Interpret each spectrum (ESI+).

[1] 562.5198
{"peaks": [[124.0883, 28], [125.0857, 23], [175.1334, 16, "C9H19O3+"], [264.2699, 50, "C18H34N+"], [265.2721, 32], [282.2826, 90], [283.2898, 13], [299.3073, 10], [309.3300, 19], [310.3132, 100, "C20H40NO+"], [311.3129, 12], [327.3365, 11], [515.3211, 19], [544.5007, 26], [559.3725, 59], [559.4807, 14], [560.3078, 15], [560.3820, 36]]}
Annotation: [M+H]+ of Cer 18:1;O2/18:2, C36H67NO3 (rule-based lipid annotation). Eluted at 9.5 min.

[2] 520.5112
{"peaks": [[175.1284, 4], [223.0083, 6], [252.2661, 8], [262.2434, 5], [264.2683, 87, "C18H34N+"], [265.2712, 35], [266.2729, 7], [282.2804, 26, "C18H36NO+"], [292.0668, 5], [479.3219, 25], [480.3253, 11], [497.3368, 7], [502.4897, 10], [503.5130, 6], [517.2903, 5], [517.3283, 13], [517.8372, 6], [520.5099, 100, "C34H66NO2+ (precursor)"]]}
Annotation: The ion is C34H66NO2+. Likely class: Sphingolipids. Estimated probability 0.99. Eluted at 9.9 min.

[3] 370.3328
{"peaks": [[86.0970, 52, "C5H12N+"], [87.0995, 9], [89.0615, 6], [94.0793, 4], [111.1166, 5, "C8H15+"], [132.1029, 100, "C6H14NO2+"], [133.0964, 5], [155.1095, 3], [190.1789, 5], [243.2125, 3], [294.3181, 3], [324.3344, 3], [325.2844, 3], [327.1901, 5], [352.3236, 10, "C22H42NO2+ (H2O lost)"], [367.3405, 3], [368.2990, 3], [368.3788, 6]]}
Annotation: Likely formula C22H43NO3 ([M+H]+, ion C22H44NO3+). Estimated probability 0.94. Eluted at 7.5 min.
Candidates for C22H43NO3 [M+H]+, with the chance of each: Leu-C16:0, CCCCCCCCCCCCCCCC(=O)NC(CC(C)C)C(=O)O: 0.30; N-Palmitoyl isoleucine, CCCCCCCCCCCCCCCC(=O)NC(C(=O)O)C(C)CC: 0.05; something else: 0.65

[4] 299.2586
{"peaks": [[81.0711, 14, "C6H9+"], [83.0850, 12, "C6H11+"], [95.0858, 10, "C7H11+"], [97.1028, 15], [109.1008, 10, "C8H13+"], [111.1177, 13, "C8H15+"], [123.1179, 16, "C9H15+"], [125.1343, 7], [139.1537, 6], [141.1283, 25, "C9H17O+"], [240.2309, 9], [245.2294, 21], [253.2539, 21, "C17H33O+ (CH2O2 lost)"], [254.2612, 7], [263.2374, 21, "C18H31O+ (2 H2O lost)"], [281.2506, 27, "C18H33O2+ (H2O lost)"], [282.2512, 7], [299.2593, 100, "C18H35O3+ (precursor)"]]}
Annotation: The ion is C18H35O3+. Estimated probability 1.00. Eluted at 6.6 min.

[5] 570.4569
{"peaks": [[83.0889, 3], [85.1016, 5, "C6H13+"], [89.0594, 40, "C4H9O2+"], [127.1499, 7], [133.0861, 54, "C6H13O3+"], [164.9225, 4], [177.1137, 13, "C8H17O4+"], [183.2126, 6, "C13H27+"], [186.1078, 3], [221.1412, 11, "C13H19NO2+•"], [255.2301, 6], [271.2650, 5, "C17H35O2+"], [315.2903, 8], [371.2259, 10], [553.4307, 65, "C29H61O9+ (NH3 lost)"], [554.4403, 24], [568.4014, 3], [570.4582, 100, "C29H64NO9+ (precursor)"]]}
Annotation: Likely formula C29H60O9 ([M+NH4]+, ion C29H64NO9+). Estimated probability 0.94. Eluted at 6.9 min.
Candidates for C29H60O9 [M+NH4]+, with the chance of each: CCCCCCCCCCCCCOCCOCCOCCOCCOCCOCCOCCOCCO: 0.33; CC(C)CCCCCCCCCCOCCOCCOCCOCCOCCOCCOCCOCCO: 0.07; something else: 0.60

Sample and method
Source: Homo sapiens
Acquired on: maXis
Study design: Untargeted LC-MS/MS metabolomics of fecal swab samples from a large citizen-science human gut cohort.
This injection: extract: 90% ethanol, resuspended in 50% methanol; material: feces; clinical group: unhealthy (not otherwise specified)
Dataset: AmericanGut3K dataset
